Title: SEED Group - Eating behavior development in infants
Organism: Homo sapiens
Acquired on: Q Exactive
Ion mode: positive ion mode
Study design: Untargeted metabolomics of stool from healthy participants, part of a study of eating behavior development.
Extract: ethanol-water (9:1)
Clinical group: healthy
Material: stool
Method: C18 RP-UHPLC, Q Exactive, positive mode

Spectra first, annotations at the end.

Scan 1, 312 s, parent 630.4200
59.0496/100% "C3H7O+",131.0703/90% "C6H11O3+",383.3311/83%,365.3204/37%,141.0182/31% "C6H5O4+",127.1117/23% "C8H15O+",117.0910/20% "C6H13O2+",89.0598/17% "C4H9O2+",109.1012/16% "C8H13+",103.0754/15% "C5H11O2+",95.0855/12% "C7H11+",255.2110/11% "C19H27+",81.0700/11% "C6H9+",384.3346/10%,133.0859/10%,215.1794/10% "C16H23+",161.1322/9% "C12H17+",201.1636/9% "C15H21+",135.1169/9% "C10H15+",69.0702/8% "C5H9+",401.3414/8% "C27H45O2+",87.0440/7% "C4H7O2+"
Scan 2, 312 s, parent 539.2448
159.1169/100% "C12H15+",539.2440/80% "precursor",479.2240/65% "C23H36NaO9+ (C2H4O2 lost)",419.2036/47% "C21H32NaO7+",359.1830/28% "C19H28NaO5+",117.0699/26% "C9H9+",440.2706/25%,131.0855/25% "C10H11+",217.1590/23% "C15H21O+",157.1014/20% "C12H13+",199.1481/19% "C15H19+",358.2650/18%,81.0701/17% "C6H9+",119.0854/17% "C9H11+",299.1618/16% "C17H24NaO3+",143.0857/16% "C11H11+",93.0698/15% "C7H9+",133.1012/14%,105.0698/14% "C8H9+",147.1168/14% "C11H15+",107.0856/13% "C8H11+",95.0856/13% "C7H11+"
Scan 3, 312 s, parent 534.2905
159.1169/100% "C12H15+",217.1588/52% "C15H21O+",199.1480/26% "C15H19+",117.0698/20% "C9H9+",157.1012/19% "C12H13+",131.0855/17% "C10H11+",277.1794/12% "C17H25O3+",89.0597/10% "C4H9O2+",143.0855/10% "C11H11+",145.1010/10% "C11H13+",119.0856/9% "C9H11+",105.0698/8% "C8H9+",143.0338/7% "C6H7O4+",107.0855/7% "C8H11+",81.0700/7% "C6H9+",133.1011/7%,147.1169/7% "C11H15+",337.2005/7% "C19H29O5+",93.0698/6% "C7H9+",91.0541/6% "C7H7+",135.0805/6% "C9H11O+",171.1169/6% "C13H15+"

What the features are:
1 (630.4200): Ion formula C33H60NO10+; adduct and structure open. Another ion of the same compound would help confirm this.
2 (539.2448): Ion C25H40NaO11+, likely [M+Na]+ of C25H40O11; structure open. Another ion of the same compound would help confirm this. Estimated probability 0.92.
3 (534.2905): Ion C25H44NO11+, likely [M+NH4]+ of C25H40O11; structure open.
